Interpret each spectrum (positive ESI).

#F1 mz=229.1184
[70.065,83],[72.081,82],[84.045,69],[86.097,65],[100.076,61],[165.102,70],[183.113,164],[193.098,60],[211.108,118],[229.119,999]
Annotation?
Ion C10H17N2O4+, likely [M+H]+ of C10H16N2O4; structure open. Likely class: Carboxylic acids and derivatives. (p = 0.70). RT 25 s.
Peak assignments: 70.065 C4H8N+; 72.081 C4H10N+; 84.045 C4H6NO+; 86.097 C5H12N+; 100.076 C5H10NO+; 165.102 C9H13N2O+ (CH2O2 + H2O lost); 183.113 C9H15N2O2+ (CH2O2 lost); 193.098 C10H13N2O2+ (2 H2O lost); 211.108 C10H15N2O3+ (H2O lost); 229.119 precursor

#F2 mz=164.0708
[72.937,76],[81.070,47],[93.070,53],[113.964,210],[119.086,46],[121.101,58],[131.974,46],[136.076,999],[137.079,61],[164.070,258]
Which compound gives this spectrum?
Composition C9H10NO2+; not identified further. (p = 0.98). RT 185 s.
Ranked candidates for C9H11NO3 [M+H-H2O]+: 15% Tyrosine, NC(Cc1ccc(O)cc1)C(=O)O; 5% 2-(2-imino-6-oxocyclohexylidene)propanoic acid, CC(C(=O)O)=C1C(=N)CCCC1=O; 4% CC(=O)c1c(CO)cnc(C)c1O; 3% 3-Hydroxyphenylalanine, NC(Cc1cccc(O)c1)C(=O)O; 73% something else
Peak assignments: 81.070 C6H9+ (C3HNO2 lost); 93.070 C7H9+ (C2HNO2 lost); 136.076 C8H10NO+ (CO lost); 164.070 precursor

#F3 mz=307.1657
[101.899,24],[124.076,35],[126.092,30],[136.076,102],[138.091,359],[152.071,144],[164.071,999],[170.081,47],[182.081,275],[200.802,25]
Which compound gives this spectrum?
Composition C16H23N2O4+; not identified further. (p = 0.99). RT 179 s.
Peak assignments: 136.076 C8H10NO+; 138.091 C8H12NO+; 152.071 C8H10NO2+; 164.071 C9H10NO2+; 170.081 C8H12NO3+; 182.081 C9H12NO3+

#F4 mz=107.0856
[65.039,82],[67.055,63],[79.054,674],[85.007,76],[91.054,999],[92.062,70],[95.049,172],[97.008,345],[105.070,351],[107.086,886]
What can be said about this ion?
Composition C8H11+; not identified further. (p = 1.00). RT 173 s.
Ranked candidates for C8H12O [M+H-H2O]+: 7% 2,5-dimethylcyclohexa-2,4-dien-1-ol, CC1=CC=C(C)C(O)C1; 6% 1,5-dimethylcyclohexa-2,4-dien-1-ol, CC1=CC=CC(C)(O)C1; 5% 1,4-dimethylcyclohexa-2,4-dien-1-ol, CC1=CCC(C)(O)C=C1; 82% something else
Peak assignments: 65.039 C5H5+ (C3H6 lost); 67.055 C5H7+ (C3H4 lost); 79.054 C6H7+ (C2H4 lost); 91.054 C7H7+ (CH4 lost); 107.086 precursor

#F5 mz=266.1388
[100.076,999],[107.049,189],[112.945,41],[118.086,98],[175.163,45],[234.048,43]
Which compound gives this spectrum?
Composition C14H20NO4+; not identified further. (p = 1.00). RT 150 s.
Peak assignments: 100.076 C5H10NO+; 107.049 C7H7O+; 118.086 C5H12NO2+

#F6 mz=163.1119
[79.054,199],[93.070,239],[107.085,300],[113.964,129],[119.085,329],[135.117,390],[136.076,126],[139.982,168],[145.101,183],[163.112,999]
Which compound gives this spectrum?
Composition C11H15O+; not identified further. (p = 1.00). RT 159 s.
Peak assignments: 79.054 C6H7+ (C5H8O lost); 93.070 C7H9+ (C4H6O lost); 107.085 C8H11+ (C3H4O lost); 119.085 C9H11+ (C2H4O lost); 135.117 C10H15+ (CO lost); 145.101 C11H13+ (H2O lost); 163.112 precursor

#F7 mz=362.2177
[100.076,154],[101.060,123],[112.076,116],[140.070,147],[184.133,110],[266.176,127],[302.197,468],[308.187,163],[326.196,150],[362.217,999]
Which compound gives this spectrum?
Ion C17H32NO7+, likely [M+H]+ of C17H31NO7; structure open. (p = 0.96). RT 157 s.
Peak assignments: 100.076 C5H10NO+; 101.060 C5H9O2+; 112.076 C6H10NO+; 140.070 C7H10NO2+; 184.133 C10H18NO2+; 302.197 C15H28NO5+ (C2H4O2 lost); 308.187 C17H26NO4+ (3 H2O lost); 326.196 C17H28NO5+ (2 H2O lost); 362.217 precursor

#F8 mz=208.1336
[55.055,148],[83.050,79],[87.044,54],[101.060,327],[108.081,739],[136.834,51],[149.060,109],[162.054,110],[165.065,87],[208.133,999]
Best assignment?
Composition C12H18NO2+; not identified further. (p = 1.00). RT 33 s.
Peak assignments: 55.055 C4H7+; 83.050 C5H7O+; 87.044 C4H7O2+; 101.060 C5H9O2+; 108.081 C7H10N+; 149.060 C9H9O2+ (C3H9N lost); 208.133 precursor

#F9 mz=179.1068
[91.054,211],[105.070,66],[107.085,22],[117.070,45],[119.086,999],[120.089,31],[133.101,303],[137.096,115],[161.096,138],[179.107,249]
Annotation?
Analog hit: 3-hydroxy-4,6-nonadienoic acid | CCC=CC=CC(O)CC(=O)O | [M+H-H2O]+ | delta +26.0157 | +C2H2. That gives C11H15O2+. Likely change: C2H2 more (two carbons and a double bond). The scaffold is a hypothesis. RT 161 s.
Peak assignments: 91.054 C7H7+ (C4H8O2 lost); 105.070 C8H9+ (C3H6O2 lost); 107.085 C8H11+ (C3H4O2 lost); 117.070 C9H9+ (C2H6O2 lost); 119.086 C9H11+ (C2H4O2 lost); 133.101 C10H13+ (CH2O2 lost); 137.096 C9H13O+ (C2H2O lost); 161.096 C11H13O+ (H2O lost); 179.107 precursor

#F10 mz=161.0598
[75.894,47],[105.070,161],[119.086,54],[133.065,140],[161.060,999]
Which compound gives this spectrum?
Composition C10H9O2+; not identified further. (p = 1.00). RT 137 s.
Peak assignments: 105.070 C8H9+ (C2O2 lost); 133.065 C9H9O+ (CO lost); 161.060 precursor

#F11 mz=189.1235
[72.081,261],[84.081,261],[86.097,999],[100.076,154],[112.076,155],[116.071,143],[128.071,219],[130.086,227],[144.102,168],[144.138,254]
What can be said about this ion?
Composition C8H17N2O3+; not identified further. (p = 1.00). RT 25 s.
Peak assignments: 72.081 C4H10N+; 84.081 C5H10N+; 86.097 C5H12N+; 100.076 C5H10NO+ (C3H7NO2 lost); 112.076 C6H10NO+ (C2H7NO2 lost); 116.071 C5H10NO2+ (C3H7NO lost); 128.071 C6H10NO2+ (C2H7NO lost); 130.086 C6H12NO2+ (C2H5NO lost); 144.102 C7H14NO2+ (CH3NO lost)

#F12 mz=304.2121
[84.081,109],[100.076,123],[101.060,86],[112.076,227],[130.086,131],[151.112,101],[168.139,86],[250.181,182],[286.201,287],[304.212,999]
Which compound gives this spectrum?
Ion C15H30NO5+, likely [M+H]+ of C15H29NO5; structure open. Likely class: Fatty Acyls. (p = 0.98). RT 159 s.
Ranked candidates for C15H29NO5 [M+H]+: 11% O=C(O)CCCCCCCC(O)CNCCCCC(=O)O (in silico); 89% something else
Peak assignments: 84.081 C5H10N+; 100.076 C5H10NO+; 101.060 C5H9O2+; 112.076 C6H10NO+; 130.086 C6H12NO2+; 151.112 C10H15O+; 168.139 C10H18NO+; 250.181 C15H24NO2+ (3 H2O lost); 286.201 C15H28NO4+ (H2O lost); 304.212 precursor

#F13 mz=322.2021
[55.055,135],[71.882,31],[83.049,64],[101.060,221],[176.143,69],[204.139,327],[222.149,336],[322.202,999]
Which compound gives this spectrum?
Composition C18H28NO4+; not identified further. (p = 1.00). RT 167 s.
Peak assignments: 55.055 C4H7+; 83.049 C5H7O+; 101.060 C5H9O2+; 176.143 C12H18N+; 204.139 C13H18NO+; 222.149 C13H20NO2+; 322.202 precursor

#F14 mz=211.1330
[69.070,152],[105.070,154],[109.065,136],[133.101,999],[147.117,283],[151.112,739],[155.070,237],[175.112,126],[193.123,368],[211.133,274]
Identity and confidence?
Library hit: Jasmonic acid; C12H18O3; [M+H]+; C(=O)(O)CC1CCC(=O)C1CC=CCC. RT 161 s.
Peak assignments: 69.070 C5H9+ from *CC=CCC; 105.070 C8H9+; 109.065 C7H9O+; 133.101 C10H13+ (C2H6O3 lost); 147.117 C11H15+ (CH2O2 + H2O lost); 151.112 C10H15O+ from *C1CCC(=O)C1CC=CCC; 155.070 C8H11O3+ from *CC1C(=O)CCC1CC(=O)O; 175.112 C12H15O+ (2 H2O lost); 193.123 C12H17O2+ (H2O lost); 211.133 precursor

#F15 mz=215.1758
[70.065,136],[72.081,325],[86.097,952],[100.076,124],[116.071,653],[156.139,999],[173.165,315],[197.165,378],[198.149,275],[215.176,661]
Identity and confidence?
Composition C11H23N2O2+; not identified further. (p = 1.00). RT 29 s.
Peak assignments: 70.065 C4H8N+; 72.081 C4H10N+; 86.097 C5H12N+; 100.076 C5H10NO+; 116.071 C5H10NO2+ (C6H13N lost); 156.139 C9H18NO+ (C2H5NO lost); 173.165 C9H21N2O+ (C2H2O lost); 197.165 C11H21N2O+ (H2O lost); 198.149 C11H20NO2+ (NH3 lost); 215.176 precursor

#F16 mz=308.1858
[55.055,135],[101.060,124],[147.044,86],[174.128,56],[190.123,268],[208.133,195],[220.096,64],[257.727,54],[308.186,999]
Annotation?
Composition C17H26NO4+; not identified further. (p = 0.98). RT 153 s.
Peak assignments: 55.055 C4H7+; 101.060 C5H9O2+; 147.044 C9H7O2+; 174.128 C12H16N+; 190.123 C12H16NO+; 208.133 C12H18NO2+; 220.096 C12H14NO3+ (C5H12O lost); 308.186 precursor

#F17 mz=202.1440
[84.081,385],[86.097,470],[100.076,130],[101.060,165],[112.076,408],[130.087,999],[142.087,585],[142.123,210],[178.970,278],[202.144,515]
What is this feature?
Ion C10H20NO3+, likely [M+H]+ of C10H19NO3; structure open. (p = 0.84). RT 27 s.
Ranked candidates for C10H19NO3 [M+H]+: 30% CC(=O)CC(C)NC(C(=O)O)C(C)C; 70% something else
Peak assignments: 84.081 C5H10N+; 86.097 C5H12N+; 100.076 C5H10NO+; 101.060 C5H9O2+; 112.076 C6H10NO+ (C4H10O2 lost); 130.087 C6H12NO2+ (C4H8O lost); 142.087 C7H12NO2+ (C3H8O lost); 142.123 C8H16NO+ (C2H4O2 lost); 202.144 precursor

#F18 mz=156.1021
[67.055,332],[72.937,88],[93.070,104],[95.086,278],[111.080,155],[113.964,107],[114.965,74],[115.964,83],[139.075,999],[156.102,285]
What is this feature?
Composition C8H14NO2+; not identified further. (p = 0.99). RT 122 s.
Peak assignments: 67.055 C5H7+ (C3H7NO2 lost); 93.070 C7H9+ (CH5NO2 lost); 95.086 C7H11+ (CH3NO2 lost); 111.080 C7H11O+ (CH3NO lost); 139.075 C8H11O2+ (NH3 lost); 156.102 precursor

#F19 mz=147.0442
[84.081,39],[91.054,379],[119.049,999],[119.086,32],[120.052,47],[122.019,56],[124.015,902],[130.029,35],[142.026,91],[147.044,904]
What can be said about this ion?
Composition C9H7O2+; not identified further. (p = 0.98). RT 154 s.
Peak assignments: 91.054 C7H7+ (C2O2 lost); 119.049 C8H7O+ (CO lost); 147.044 precursor

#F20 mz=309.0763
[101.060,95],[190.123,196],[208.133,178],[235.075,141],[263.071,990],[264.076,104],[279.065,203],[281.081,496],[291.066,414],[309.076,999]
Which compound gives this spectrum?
Composition C18H13O5+; not identified further. (p = 1.00). RT 154 s.
Peak assignments: 235.075 C16H11O2+ (C2H2O3 lost); 263.071 C17H11O3+ (CH2O2 lost); 279.065 C17H11O4+ (CH2O lost); 281.081 C17H13O4+ (CO lost); 291.066 C18H11O4+ (H2O lost); 309.076 precursor

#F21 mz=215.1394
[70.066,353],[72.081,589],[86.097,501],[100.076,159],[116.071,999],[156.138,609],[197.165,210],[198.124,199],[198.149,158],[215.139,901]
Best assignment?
Ion C10H19N2O3+, likely [M+H]+ of C10H18N2O3; structure open. Likely class: Carboxylic acids and derivatives. (p = 0.97). RT 26 s.
Peak assignments: 70.066 C4H8N+; 72.081 C4H10N+; 86.097 C5H12N+; 100.076 C5H10NO+; 116.071 C5H10NO2+ (C5H9NO lost); 156.138 C9H18NO+ (CHNO2 lost); 215.139 precursor

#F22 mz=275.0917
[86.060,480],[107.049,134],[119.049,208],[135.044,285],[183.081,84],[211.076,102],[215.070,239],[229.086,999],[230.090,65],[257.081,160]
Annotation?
Ion C15H15O5+, likely [M+H]+ of C15H14O5; structure open. Likely class: Stilbenes. (p = 0.99). RT 177 s.
Peak assignments: 107.049 C7H7O+; 119.049 C8H7O+; 135.044 C8H7O2+; 183.081 C13H11O+ (C2H4O4 lost); 211.076 C14H11O2+ (CH2O2 + H2O lost); 215.070 C13H11O3+ (C2H4O2 lost); 229.086 C14H13O3+ (CH2O2 lost); 257.081 C15H13O4+ (H2O lost)

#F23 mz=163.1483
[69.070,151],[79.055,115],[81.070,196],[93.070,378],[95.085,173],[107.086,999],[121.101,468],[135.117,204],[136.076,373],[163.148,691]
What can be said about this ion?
Composition C12H19+; not identified further. (p = 1.00). RT 172 s.
Peak assignments: 69.070 C5H9+ (C7H10 lost); 79.055 C6H7+ (C6H12 lost); 81.070 C6H9+ (C6H10 lost); 93.070 C7H9+ (C5H10 lost); 95.085 C7H11+ (C5H8 lost); 107.086 C8H11+ (C4H8 lost); 121.101 C9H13+ (C3H6 lost); 135.117 C10H15+ (C2H4 lost); 163.148 precursor

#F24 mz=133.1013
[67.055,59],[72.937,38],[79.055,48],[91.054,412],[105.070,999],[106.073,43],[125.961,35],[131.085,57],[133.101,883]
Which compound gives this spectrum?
Composition C10H13+; not identified further. (p = 1.00). RT 172 s.
Peak assignments: 67.055 C5H7+ (C5H6 lost); 79.055 C6H7+ (C4H6 lost); 91.054 C7H7+ (C3H6 lost); 105.070 C8H9+ (C2H4 lost); 133.101 precursor

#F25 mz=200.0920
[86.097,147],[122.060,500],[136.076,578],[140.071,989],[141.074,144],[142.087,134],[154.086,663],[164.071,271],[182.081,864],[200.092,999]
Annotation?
Composition C9H14NO4+; not identified further. (p = 1.00). RT 30 s.
Peak assignments: 86.097 C5H12N+; 122.060 C7H8NO+ (C2H6O3 lost); 136.076 C8H10NO+ (CH2O2 + H2O lost); 140.071 C7H10NO2+ (C2H4O2 lost); 142.087 C7H12NO2+ (C2H2O2 lost); 154.086 C8H12NO2+ (CH2O2 lost); 164.071 C9H10NO2+ (2 H2O lost); 182.081 C9H12NO3+ (H2O lost); 200.092 precursor

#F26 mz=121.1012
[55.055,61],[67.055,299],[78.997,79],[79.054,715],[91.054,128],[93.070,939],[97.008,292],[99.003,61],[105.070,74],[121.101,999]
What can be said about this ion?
Composition C9H13+; not identified further. (p = 1.00). RT 159 s.
Peak assignments: 55.055 C4H7+ (C5H6 lost); 67.055 C5H7+ (C4H6 lost); 79.054 C6H7+ (C3H6 lost); 91.054 C7H7+ (C2H6 lost); 93.070 C7H9+ (C2H4 lost); 105.070 C8H9+ (CH4 lost); 121.101 precursor

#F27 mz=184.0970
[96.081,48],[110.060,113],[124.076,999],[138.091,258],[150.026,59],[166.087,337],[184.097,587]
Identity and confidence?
Ion C9H14NO3+, likely [M+H]+ of C9H13NO3; structure open. (p = 0.91). RT 141 s.
Ranked candidates for C9H13NO3 [M+H]+: 7% CC1(C)OC(=O)C2C(=O)NCCC21; 4% O=C(O)CC12CCCN1C(=O)CC2 (in silico); 89% something else
Peak assignments: 96.081 C6H10N+ (C3H4O3 lost); 110.060 C6H8NO+ (C3H6O2 lost); 124.076 C7H10NO+ (C2H4O2 lost); 138.091 C8H12NO+ (CH2O2 lost); 166.087 C9H12NO2+ (H2O lost); 184.097 precursor

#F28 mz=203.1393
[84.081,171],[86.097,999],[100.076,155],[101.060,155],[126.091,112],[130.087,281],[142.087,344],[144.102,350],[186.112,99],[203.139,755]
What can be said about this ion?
Composition C9H19N2O3+; not identified further. (p = 0.99). RT 24 s.
Peak assignments: 84.081 C5H10N+; 86.097 C5H12N+; 100.076 C5H10NO+; 101.060 C5H9O2+; 126.091 C7H12NO+ (C2H7NO2 lost); 130.087 C6H12NO2+ (C3H7NO lost); 142.087 C7H12NO2+ (C2H7NO lost); 144.102 C7H14NO2+ (C2H5NO lost); 186.112 C9H16NO3+ (NH3 lost); 203.139 precursor

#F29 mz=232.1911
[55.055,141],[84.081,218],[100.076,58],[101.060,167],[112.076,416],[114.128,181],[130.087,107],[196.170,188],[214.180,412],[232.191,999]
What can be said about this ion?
Ion C12H26NO3+, likely [M+H]+ of C12H25NO3; structure open. (p = 0.99). RT 158 s.
Peak assignments: 55.055 C4H7+; 84.081 C5H10N+; 100.076 C5H10NO+; 101.060 C5H9O2+; 112.076 C6H10NO+; 114.128 C7H16N+; 130.087 C6H12NO2+; 196.170 C12H22NO+ (2 H2O lost); 214.180 C12H24NO2+ (H2O lost); 232.191 precursor

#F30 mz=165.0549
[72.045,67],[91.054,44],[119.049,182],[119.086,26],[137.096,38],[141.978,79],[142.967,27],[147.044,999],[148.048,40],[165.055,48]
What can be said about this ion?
Composition C9H9O3+; not identified further. Likely class: Cinnamic acids and derivatives. (p = 1.00). RT 153 s.
Peak assignments: 91.054 C7H7+ (C2H2O3 lost); 119.049 C8H7O+ (CH2O2 lost); 147.044 C9H7O2+ (H2O lost); 165.055 precursor

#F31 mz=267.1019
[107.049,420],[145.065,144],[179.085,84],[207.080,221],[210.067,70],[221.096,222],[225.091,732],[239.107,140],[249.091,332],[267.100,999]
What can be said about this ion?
Composition C17H15O3+; not identified further. (p = 1.00). RT 179 s.
Peak assignments: 107.049 C7H7O+; 145.065 C10H9O+; 179.085 C14H11+ (C3H4O3 lost); 207.080 C15H11O+ (C2H4O2 lost); 221.096 C16H13O+ (CH2O2 lost); 225.091 C15H13O2+ (C2H2O lost); 239.107 C16H15O2+ (CO lost); 249.091 C17H13O2+ (H2O lost); 267.100 precursor

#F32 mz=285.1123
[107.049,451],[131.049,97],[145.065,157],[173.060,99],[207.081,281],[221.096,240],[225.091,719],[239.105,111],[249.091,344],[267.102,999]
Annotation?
Composition C17H17O4+; not identified further. (p = 1.00). RT 180 s.
Peak assignments: 107.049 C7H7O+; 131.049 C9H7O+; 145.065 C10H9O+; 173.060 C11H9O2+; 207.081 C15H11O+ (C2H6O3 lost); 221.096 C16H13O+ (CH2O2 + H2O lost); 225.091 C15H13O2+ (C2H4O2 lost); 249.091 C17H13O2+ (2 H2O lost); 267.102 C17H15O3+ (H2O lost)

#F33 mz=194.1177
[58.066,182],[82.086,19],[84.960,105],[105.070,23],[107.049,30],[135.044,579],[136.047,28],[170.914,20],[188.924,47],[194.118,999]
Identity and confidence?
Composition C11H16NO2+; not identified further. (p = 1.00). RT 64 s.
Ranked candidates for C11H16NO2 [M]+: 32% (4-carboxyphenyl)methyl-trimethylazanium, C[N+](C)(C)Cc1ccc(C(=O)O)cc1; 5% (3-carboxyphenyl)methyl-trimethylazanium, C[N+](C)(C)Cc1cccc(C(=O)O)c1; 63% something else
Peak assignments: 58.066 C3H8N+; 107.049 C7H7O+ (C4H9NO lost); 135.044 C8H7O2+ (C3H9N lost); 194.118 precursor

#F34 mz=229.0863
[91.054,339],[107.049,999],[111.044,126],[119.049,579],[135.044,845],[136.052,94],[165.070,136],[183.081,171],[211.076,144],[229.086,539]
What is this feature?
Composition C14H13O3+; not identified further. (p = 1.00). RT 177 s.
Peak assignments: 91.054 C7H7+; 107.049 C7H7O+; 111.044 C6H7O2+; 119.049 C8H7O+; 135.044 C8H7O2+ (C6H6O lost); 165.070 C13H9+ (CH2O2 + H2O lost); 183.081 C13H11O+ (CH2O2 lost); 211.076 C14H11O2+ (H2O lost); 229.086 precursor

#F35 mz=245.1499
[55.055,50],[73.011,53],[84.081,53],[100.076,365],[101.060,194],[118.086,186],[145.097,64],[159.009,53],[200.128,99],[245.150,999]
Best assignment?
Composition C11H21N2O4+; not identified further. Likely class: Carboxylic acids and derivatives. (p = 1.00). RT 28 s.
Peak assignments: 55.055 C4H7+; 84.081 C5H10N+; 100.076 C5H10NO+; 101.060 C5H9O2+; 118.086 C5H12NO2+; 145.097 C6H13N2O2+; 200.128 C10H18NO3+ (CH3NO lost); 245.150 precursor

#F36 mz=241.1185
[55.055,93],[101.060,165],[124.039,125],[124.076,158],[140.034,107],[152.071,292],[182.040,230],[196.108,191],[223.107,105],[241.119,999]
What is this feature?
Composition C11H17N2O4+; not identified further. (p = 0.91). RT 25 s.
Peak assignments: 55.055 C4H7+; 101.060 C5H9O2+; 124.039 C6H6NO2+; 124.076 C7H10NO+; 140.034 C6H6NO3+; 152.071 C8H10NO2+ (C3H7NO2 lost); 223.107 C11H15N2O3+ (H2O lost); 241.119 precursor

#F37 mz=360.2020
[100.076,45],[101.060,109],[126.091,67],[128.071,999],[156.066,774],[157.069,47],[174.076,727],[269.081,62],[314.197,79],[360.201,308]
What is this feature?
Ion C17H30NO7+, likely [M+H]+ of C17H29NO7; structure open. Likely class: Carboxylic acids and derivatives. (p = 0.90). RT 163 s.
Peak assignments: 100.076 C5H10NO+; 101.060 C5H9O2+; 126.091 C7H12NO+; 128.071 C6H10NO2+; 156.066 C7H10NO3+; 174.076 C7H12NO4+; 314.197 C16H28NO5+ (CH2O2 lost); 360.201 precursor

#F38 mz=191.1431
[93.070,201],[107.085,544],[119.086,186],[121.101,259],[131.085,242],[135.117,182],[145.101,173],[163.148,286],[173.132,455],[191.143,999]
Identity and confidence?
Composition C13H19O+; not identified further. (p = 1.00). RT 173 s.
Peak assignments: 93.070 C7H9+ (C6H10O lost); 107.085 C8H11+ (C5H8O lost); 119.086 C9H11+ (C4H8O lost); 121.101 C9H13+ (C4H6O lost); 131.085 C10H11+ (C3H8O lost); 135.117 C10H15+ (C3H4O lost); 145.101 C11H13+ (C2H6O lost); 163.148 C12H19+ (CO lost); 173.132 C13H17+ (H2O lost); 191.143 precursor

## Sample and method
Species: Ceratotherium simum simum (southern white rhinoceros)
Mass spectrometer: Q Exactive
Method: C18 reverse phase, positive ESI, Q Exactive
Material: feces
Health: healthy
Extract: methanol-water (1:1)
Latitude and longitude as deposited: 32.88 N, 117.23 W
Setting: zoo
Sex: female
Title: SD Zoo - Rhino fecal samples 2019
